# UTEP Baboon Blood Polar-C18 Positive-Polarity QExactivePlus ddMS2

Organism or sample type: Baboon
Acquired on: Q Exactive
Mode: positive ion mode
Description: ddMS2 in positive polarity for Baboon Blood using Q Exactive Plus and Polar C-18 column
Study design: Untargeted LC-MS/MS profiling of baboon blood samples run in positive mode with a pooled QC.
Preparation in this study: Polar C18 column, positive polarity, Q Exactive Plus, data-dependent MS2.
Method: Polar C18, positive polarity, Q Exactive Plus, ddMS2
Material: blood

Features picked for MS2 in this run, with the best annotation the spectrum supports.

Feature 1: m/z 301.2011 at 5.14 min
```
mass=67.0543 | i=13.77 | id=C5H7+
mass=79.0542 | i=20.84 | id=C6H7+
mass=81.0699 | i=25.93 | id=C6H9+
mass=93.0699 | i=37.04 | id=C7H9+
mass=95.0855 | i=18.41 | id=C7H11+
mass=107.0855 | i=27.15 | id=C8H11+
mass=121.1011 | i=23.50 | id=C9H13+
mass=139.0754 | i=14.84 | id=C8H11O2+
mass=163.1481 | i=100.00 | id=C12H19+
mass=283.1725 | i=44.29
```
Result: Likely formula C16H28O5 ([M+H]+, ion C16H29O5+). Estimated probability 0.92.

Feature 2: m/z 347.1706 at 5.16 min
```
mass=57.0338 | i=9.22 | id=C3H5O+
mass=67.0544 | i=7.82 | id=C5H7+
mass=97.1012 | i=21.57 | id=C7H13+
mass=125.0961 | i=34.40 | id=C8H13O+
mass=159.0652 | i=100.00 | id=C7H11O4+
mass=171.1015 | i=14.98 | id=C9H15O3+
mass=189.1122 | i=38.35 | id=C9H17O4+
mass=227.1278 | i=17.98 | id=C12H19O4+
mass=287.1490 | i=49.54 | id=C14H23O6+
mass=329.1594 | i=25.63 | id=C16H25O7+
```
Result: Ion formula C16H27O8+; adduct and structure open. Estimated probability 0.97.

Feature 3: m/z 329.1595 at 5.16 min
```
mass=67.0543 | i=52.49 | id=C5H7+
mass=97.1012 | i=49.88 | id=C7H13+
mass=107.0855 | i=25.12 | id=C8H11+
mass=109.1012 | i=32.45 | id=C8H13+
mass=125.0961 | i=74.37 | id=C8H13O+
mass=153.0909 | i=23.90 | id=C9H13O2+
mass=171.1015 | i=70.46 | id=C9H15O3+
mass=189.1121 | i=100.00 | id=C9H17O4+
mass=269.1383 | i=23.02 | id=C14H21O5+
mass=329.1593 | i=64.01 | id=precursor
```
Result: Ion formula C16H25O7+; adduct and structure open. This ion alone may not settle the call. Estimated probability 0.95. Co-elutes with 2, which gives this ion as a fragment: possibly formed in the source.

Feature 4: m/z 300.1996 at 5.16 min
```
mass=69.0700 | i=19.53 | id=C5H9+
mass=79.0543 | i=17.22 | id=C6H7+
mass=81.0699 | i=25.95 | id=C6H9+
mass=83.0855 | i=17.53 | id=C6H11+
mass=93.0699 | i=32.42 | id=C7H9+
mass=95.0855 | i=18.87 | id=C7H11+
mass=107.0855 | i=28.08 | id=C8H11+
mass=121.1012 | i=23.68 | id=C9H13+
mass=163.1481 | i=100.00 | id=C12H19+
mass=283.1725 | i=56.35 | id=C16H27O2S+
```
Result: Ion formula C16H30NO2S+; adduct and structure open. Estimated probability 0.93.

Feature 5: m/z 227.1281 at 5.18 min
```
mass=55.0545 | i=4.57 | id=C4H7+
mass=67.0544 | i=7.80 | id=C5H7+
mass=83.0855 | i=5.86 | id=C6H11+
mass=97.1012 | i=20.47 | id=C7H13+
mass=107.0855 | i=7.67 | id=C8H11+
mass=109.1012 | i=5.44 | id=C8H13+
mass=125.0961 | i=30.22 | id=C8H13O+
mass=171.1016 | i=5.43 | id=C9H15O3+
mass=189.1122 | i=21.96 | id=C9H17O4+
mass=227.1278 | i=100.00 | id=precursor
```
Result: Ion formula C12H19O4+; adduct and structure open. Estimated probability 1.00.

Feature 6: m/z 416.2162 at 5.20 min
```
mass=70.0652 | i=86.33 | id=C4H8N+
mass=130.0499 | i=24.19 | id=C5H8NO3+
mass=141.1022 | i=59.13 | id=C7H13N2O+
mass=147.0764 | i=84.47 | id=C5H11N2O3+
mass=169.0971 | i=80.08 | id=C8H13N2O2+
mass=230.1135 | i=26.07 | id=C9H16N3O4+
mass=248.1241 | i=100.00 | id=C9H18N3O5+
mass=270.1448 | i=51.22 | id=C12H20N3O4+
mass=398.2030 | i=28.66 | id=C17H28N5O6+
mass=416.2135 | i=88.96 | id=precursor
```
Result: Likely formula C17H29N5O7 ([M+H]+, ion C17H30N5O7+). Estimated probability 0.98.
Possible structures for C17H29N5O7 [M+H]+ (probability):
- CC(NC(=O)C1CCCN1)C(=O)NC(C(=O)NC(CCC(N)=O)C(=O)O)C(C)O (in silico) (0.19)
- not listed (0.81)

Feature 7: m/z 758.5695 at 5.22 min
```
mass=70.0652 | i=14.89 | id=C4H8N+
mass=72.0808 | i=4.93 | id=C4H10N+
mass=84.0444 | i=6.40 | id=C4H6NO+
mass=84.0808 | i=11.32 | id=C5H10N+
mass=86.0964 | i=20.63 | id=C5H12N+
mass=110.0713 | i=6.40
mass=120.0808 | i=7.86 | id=C8H10N+
mass=124.9998 | i=3.82
mass=129.1022 | i=8.13
mass=184.0734 | i=100.00 | id=C5H15NO4P+
```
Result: phosphatidylcholine; PC 34:2; C42H80NO8P; [M+H]+.

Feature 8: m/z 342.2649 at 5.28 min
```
mass=60.0810 | i=11.49 | id=C3H10N+
mass=83.0855 | i=3.04
mass=85.0284 | i=100.00 | id=C4H5O2+
mass=86.0317 | i=3.89
mass=144.1020 | i=2.91
mass=163.1481 | i=4.34 | id=C12H19+
mass=181.1587 | i=4.34 | id=C12H21O+
mass=240.2322 | i=15.25 | id=C15H30NO+
mass=283.1905 | i=11.72 | id=C16H27O4+
mass=342.2637 | i=58.89 | id=precursor
```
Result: Level 3: CAR 12:1 | C19H35NO4 | [M+H]+. Double-bond position and branching are not determined.

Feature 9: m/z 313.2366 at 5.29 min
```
mass=81.0699 | i=28.66 | id=C6H9+
mass=85.1012 | i=67.53 | id=C6H13+
mass=95.0855 | i=40.87 | id=C7H11+
mass=109.1013 | i=17.32 | id=C8H13+
mass=113.0961 | i=100.00 | id=C7H13O+
mass=121.1012 | i=29.59 | id=C9H13+
mass=139.1118 | i=20.37 | id=C9H15O+
mass=165.1274 | i=21.00 | id=C11H17O+
mass=277.2162 | i=57.81 | id=C18H29O2+
mass=295.2269 | i=90.53 | id=C18H31O3+
```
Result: Ion formula C18H33O4+; adduct and structure open. Estimated probability 0.99.
Possible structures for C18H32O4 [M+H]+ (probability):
- 10,12-dioxooctadecanoic acid, CCCCCCC(=O)CC(=O)CCCCCCCCC(=O)O (0.13)
- not listed (0.87)

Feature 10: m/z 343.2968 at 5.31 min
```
mass=81.0699 | i=2.74
mass=85.0284 | i=12.27
mass=95.0856 | i=2.31 | id=C7H11+
mass=109.1012 | i=1.99 | id=C8H13+
mass=121.1013 | i=1.83
mass=181.1224 | i=2.16
mass=183.1744 | i=1.80
mass=191.1068 | i=2.15
mass=240.2322 | i=100.00 | id=C15H30NO+
mass=241.2356 | i=15.43
```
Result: Formula C19H39N2O3, ion [M]+. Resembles Lauramidopropyl betaine (C(CCCCCCC)CCCC(=O)NCCC[N+](C)(C)CC(=O)O) but not peak for peak; possibly an isomer. Branching and double-bond position are not determined by this spectrum.

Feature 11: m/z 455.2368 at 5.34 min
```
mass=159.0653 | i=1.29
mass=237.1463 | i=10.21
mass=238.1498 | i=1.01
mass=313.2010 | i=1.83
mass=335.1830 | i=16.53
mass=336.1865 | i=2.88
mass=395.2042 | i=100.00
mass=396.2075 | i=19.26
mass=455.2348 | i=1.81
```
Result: No confident match or formula.

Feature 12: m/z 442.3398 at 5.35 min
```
mass=57.0702 | i=21.97 | id=C4H9+
mass=59.0494 | i=100.00 | id=C3H7O+
mass=87.0805 | i=14.59 | id=C5H11O+
mass=89.0597 | i=49.17 | id=C4H9O2+
mass=101.0962 | i=27.15 | id=C6H13O+
mass=103.0754 | i=42.09 | id=C5H11O2+
mass=115.1118 | i=20.62 | id=C7H15O+
mass=133.0860 | i=15.19 | id=C6H13O3+
mass=159.1380 | i=61.08 | id=C9H19O2+
mass=425.3106 | i=15.95 | id=C21H45O8+
```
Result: Likely formula C21H44O8 ([M+NH4]+, ion C21H48NO8+). Likely class: Organooxygen compounds. Estimated probability 0.94.
Possible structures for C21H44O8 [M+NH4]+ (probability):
- CCCCOCCOCCOCCOCCOCCOCCOCCOCCC (in silico) (0.07)
- CCCCOCCOCCOCCOCCOCCOCCOCCOC(C)C (0.05)
- not listed (0.88)

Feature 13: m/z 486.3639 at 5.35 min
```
mass=57.0702 | i=28.76 | id=C4H9+
mass=59.0494 | i=83.98 | id=C3H7O+
mass=87.0805 | i=18.16 | id=C5H11O+
mass=89.0597 | i=100.00 | id=C4H9O2+
mass=101.0962 | i=45.56 | id=C6H13O+
mass=103.0754 | i=32.45 | id=C5H11O2+
mass=133.0860 | i=27.32 | id=C6H13O3+
mass=145.1224 | i=34.89 | id=C8H17O2+
mass=159.1380 | i=50.68 | id=C9H19O2+
mass=203.1644 | i=29.61 | id=C11H23O3+
```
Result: Likely formula C23H48O9 ([M+NH4]+, ion C23H52NO9+). Likely class: Organooxygen compounds. Estimated probability 0.97.

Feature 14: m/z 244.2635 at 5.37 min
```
mass=57.0702 | i=13.54 | id=C4H9+
mass=62.0603 | i=22.20 | id=C2H8NO+
mass=69.0700 | i=0.65
mass=71.0856 | i=11.15 | id=C5H11+
mass=81.0699 | i=2.89 | id=C6H9+
mass=83.0855 | i=0.67
mass=85.1012 | i=6.77 | id=C6H13+
mass=95.0856 | i=0.85
mass=147.1173 | i=0.70
mass=244.2635 | i=100.00 | id=precursor
```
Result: Likely formula C15H33NO ([M+H]+, ion C15H34NO+). Estimated probability 0.98.
Possible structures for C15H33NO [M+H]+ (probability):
- 2-(tridecan-2-ylamino)ethanol, CCCCCCCCCCCC(C)NCCO (0.16)
- not listed (0.84)

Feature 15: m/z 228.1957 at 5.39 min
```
mass=67.0544 | i=27.42 | id=C5H7+
mass=69.0700 | i=27.78 | id=C5H9+
mass=81.0699 | i=44.19 | id=C6H9+
mass=83.0855 | i=53.91 | id=C6H11+
mass=95.0856 | i=100.00 | id=C7H11+
mass=97.1013 | i=36.18 | id=C7H13+
mass=109.1012 | i=70.12 | id=C8H13+
mass=175.1482 | i=80.81 | id=C13H19+
mass=193.1589 | i=41.80 | id=C13H21O+
mass=228.1960 | i=25.78 | id=precursor
```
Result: Ion formula C13H26NO2+; adduct and structure open. Estimated probability 1.00.

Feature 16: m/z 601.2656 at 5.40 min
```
mass=89.0597 | i=3.24
mass=243.1128 | i=4.60 | id=C14H15N2O2+
mass=255.1130 | i=2.19
mass=271.1440 | i=3.37
mass=285.1235 | i=11.65 | id=C16H17N2O3+
mass=299.1390 | i=100.00 | id=C17H19N2O3+
mass=300.1431 | i=18.32
mass=301.1183 | i=2.69
mass=301.1543 | i=5.60 | id=C17H21N2O3+
mass=303.1339 | i=13.16 | id=C16H19N2O4+
```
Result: Ion formula C33H37N4O7+; adduct and structure open. Likely class: Tetrapyrroles and derivatives. Estimated probability 0.95.

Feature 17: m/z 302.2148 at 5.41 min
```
mass=81.0699 | i=30.10 | id=C6H9+
mass=83.0855 | i=15.19 | id=C6H11+
mass=95.0856 | i=36.30 | id=C7H11+
mass=109.1012 | i=35.47 | id=C8H13+
mass=123.1168 | i=15.12 | id=C9H15+
mass=133.1013 | i=17.66 | id=C10H13+
mass=165.1638 | i=100.00 | id=C12H21+
mass=189.1639 | i=69.58 | id=C14H21+
mass=207.1745 | i=47.02 | id=C14H23O+
mass=285.1883 | i=33.15 | id=C16H29O2S+
```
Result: Best ion formula, uncertain: C16H32NO2S+. Estimated probability 0.81.

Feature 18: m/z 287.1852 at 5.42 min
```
mass=69.0700 | i=18.88 | id=C5H9+
mass=81.0699 | i=17.42 | id=C6H9+
mass=83.0855 | i=26.64 | id=C6H11+
mass=88.0757 | i=27.49
mass=106.0863 | i=63.72
mass=113.0597 | i=17.99 | id=C6H9O2+
mass=149.1325 | i=72.90 | id=C11H17+
mass=167.1431 | i=37.04 | id=C11H19O+
mass=231.1592 | i=75.20 | id=C12H23O4+
mass=287.1854 | i=100.00 | id=precursor
```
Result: Ion formula C15H27O5+; adduct and structure open. Estimated probability 0.98.

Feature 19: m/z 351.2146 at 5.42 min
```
mass=117.0546 | i=2.89 | id=C5H9O3+
mass=159.0652 | i=7.45 | id=C7H11O4+
mass=235.1305 | i=3.28 | id=C12H20NaO3+
mass=236.2375 | i=2.92
mass=265.1411 | i=7.53 | id=C13H22NaO4+
mass=275.1129 | i=3.48
mass=307.1879 | i=3.29 | id=C16H28NaO4+
mass=333.2036 | i=6.78 | id=C18H30NaO4+
mass=334.2069 | i=1.52
mass=351.2142 | i=100.00 | id=precursor
```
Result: Likely formula C18H32O5 ([M+Na]+, ion C18H32NaO5+). Estimated probability 0.95.

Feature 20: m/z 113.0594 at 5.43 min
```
mass=68.0496 | i=24.43
mass=69.0336 | i=61.72 | id=C4H5O+
mass=69.0700 | i=8.23 | id=C5H9+
mass=70.0652 | i=4.56
mass=79.0543 | i=11.27
mass=86.0600 | i=5.18
mass=86.0713 | i=10.71
mass=89.0019 | i=8.37
mass=96.0808 | i=11.02
mass=113.0598 | i=100.00 | id=precursor
```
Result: Ion formula C6H9O2+; adduct and structure open. Estimated probability 0.99.
Possible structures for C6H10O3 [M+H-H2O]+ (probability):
- (Hydroxyethyl)methacrylate, C=C(C)C(=O)OCCO (0.27)
- 2-hydroxyethyl but-2-enoate, CC=CC(=O)OCCO (0.04)
- not listed (0.69)

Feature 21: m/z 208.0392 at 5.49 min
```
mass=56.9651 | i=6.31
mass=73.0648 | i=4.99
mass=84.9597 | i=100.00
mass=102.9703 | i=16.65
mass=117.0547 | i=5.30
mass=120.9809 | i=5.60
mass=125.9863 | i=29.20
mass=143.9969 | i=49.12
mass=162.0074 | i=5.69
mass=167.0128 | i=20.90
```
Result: No annotation.

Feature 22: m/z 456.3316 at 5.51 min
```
mass=59.0494 | i=27.22 | id=C3H7O+
mass=60.0810 | i=14.09 | id=C3H10N+
mass=85.0284 | i=46.09 | id=C4H5O2+
mass=89.0597 | i=17.19
mass=121.1012 | i=12.84 | id=C9H13+
mass=159.0652 | i=17.29 | id=C7H11O4+
mass=275.0576 | i=11.48
mass=277.2161 | i=12.37 | id=C18H29O2+
mass=373.0945 | i=15.10
mass=456.3318 | i=100.00 | id=precursor
```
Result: Lipid: CAR 18:2;O2 (C25H45NO6, [M+H]+).

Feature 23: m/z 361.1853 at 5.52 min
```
mass=57.0338 | i=9.06 | id=C3H5O+
mass=117.0546 | i=10.60 | id=C5H9O3+
mass=121.1012 | i=16.39 | id=C9H13+
mass=139.1118 | i=27.49 | id=C9H15O+
mass=159.0652 | i=100.00 | id=C7H11O4+
mass=203.1278 | i=27.81 | id=C10H19O4+
mass=241.1433 | i=15.08 | id=C13H21O4+
mass=283.1540 | i=12.12 | id=C15H23O5+
mass=301.1645 | i=39.43 | id=C15H25O6+
mass=343.1750 | i=27.54 | id=C17H27O7+
```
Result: Ion formula C17H29O8+; adduct and structure open. Likely class: Glycerolipids. Estimated probability 1.00.

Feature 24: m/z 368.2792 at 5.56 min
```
mass=60.0810 | i=16.04 | id=C3H10N+
mass=81.0699 | i=4.32 | id=C6H9+
mass=85.0284 | i=100.00 | id=C4H5O2+
mass=86.0317 | i=3.38
mass=95.0855 | i=3.65
mass=109.1012 | i=3.67
mass=123.1168 | i=3.94
mass=144.1019 | i=3.56
mass=189.1638 | i=6.74 | id=C14H21+
mass=368.2795 | i=69.48 | id=precursor
```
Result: acylcarnitine; CAR 14:2; C21H37NO4; [M+H]+.

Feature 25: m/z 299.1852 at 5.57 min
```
mass=67.0543 | i=33.33 | id=C5H7+
mass=69.0700 | i=17.27 | id=C5H9+
mass=71.0492 | i=16.13 | id=C4H7O+
mass=81.0699 | i=87.79 | id=C6H9+
mass=85.0648 | i=36.25 | id=C5H9O+
mass=95.0855 | i=83.64 | id=C7H11+
mass=147.1168 | i=32.62 | id=C11H15+
mass=165.1274 | i=24.51 | id=C11H17O+
mass=183.1380 | i=13.89 | id=C11H19O2+
mass=299.1852 | i=100.00 | id=precursor
```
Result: Ion formula C16H27O5+; adduct and structure open. Estimated probability 0.93.

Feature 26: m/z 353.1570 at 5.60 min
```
mass=109.1013 | i=3.58 | id=C8H13+
mass=159.0652 | i=5.14 | id=C7H11O4+
mass=173.1173 | i=2.57 | id=C9H17O3+
mass=181.0472 | i=1.80 | id=C7H10NaO4+
mass=195.0992 | i=21.72 | id=C9H16NaO3+
mass=196.1027 | i=2.11
mass=271.1539 | i=6.51 | id=C14H23O5+
mass=293.1359 | i=28.49 | id=C14H22NaO5+
mass=294.1394 | i=4.21
mass=353.1570 | i=100.00 | id=precursor
```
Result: Likely formula C16H26O7 ([M+Na]+, ion C16H26NaO7+). Likely class: Glycerolipids. Estimated probability 0.99.

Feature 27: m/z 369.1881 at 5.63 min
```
mass=81.0699 | i=3.37 | id=C6H9+
mass=85.0284 | i=20.03 | id=C4H5O2+
mass=95.0855 | i=3.42 | id=C7H11+
mass=135.1168 | i=6.32 | id=C10H15+
mass=153.1272 | i=3.64 | id=C10H17O+
mass=211.1305 | i=8.23 | id=C10H20NaO3+
mass=287.1851 | i=9.86 | id=C15H27O5+
mass=309.1672 | i=24.21 | id=C15H26NaO5+
mass=310.1709 | i=3.38
mass=369.1882 | i=100.00 | id=precursor
```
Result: Likely formula C17H30O7 ([M+Na]+, ion C17H30NaO7+). Estimated probability 0.99.

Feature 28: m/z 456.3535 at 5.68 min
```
mass=57.0702 | i=25.49 | id=C4H9+
mass=59.0494 | i=100.00 | id=C3H7O+
mass=87.0804 | i=18.85 | id=C5H11O+
mass=89.0597 | i=56.01 | id=C4H9O2+
mass=101.0961 | i=35.08 | id=C6H13O+
mass=103.0753 | i=42.90 | id=C5H11O2+
mass=115.1117 | i=18.08 | id=C7H15O+
mass=145.1223 | i=25.37 | id=C8H17O2+
mass=159.1380 | i=68.16 | id=C9H19O2+
mass=203.1643 | i=17.27 | id=C11H23O3+
```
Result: Likely formula C22H46O8 ([M+NH4]+, ion C22H50NO8+). Likely class: Organooxygen compounds. Estimated probability 0.97.

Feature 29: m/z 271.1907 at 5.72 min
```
mass=67.0544 | i=34.25 | id=C5H7+
mass=93.0699 | i=14.90 | id=C7H9+
mass=95.0855 | i=16.32 | id=C7H11+
mass=109.1012 | i=64.50 | id=C8H13+
mass=133.1012 | i=23.47 | id=C10H13+
mass=173.1173 | i=25.63
mass=189.1638 | i=33.79 | id=C14H21+
mass=207.1744 | i=20.67 | id=C14H23O+
mass=235.1693 | i=36.94 | id=C15H23O2+
mass=271.1902 | i=100.00 | id=precursor
```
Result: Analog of Brassylic acid (O=C(O)CCCCCCCCCCCC(=O)O); mass difference +26.0157, +C2H2. Formula C15H26O4, [M+H]+. Probably C2H2 more (two carbons and a double bond); the site is not known. The scaffold is a hypothesis.

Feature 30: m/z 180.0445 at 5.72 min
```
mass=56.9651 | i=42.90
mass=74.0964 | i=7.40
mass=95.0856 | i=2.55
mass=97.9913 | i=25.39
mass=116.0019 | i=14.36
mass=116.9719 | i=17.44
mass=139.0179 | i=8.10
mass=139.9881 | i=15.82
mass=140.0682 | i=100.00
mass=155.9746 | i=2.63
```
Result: Not annotated.
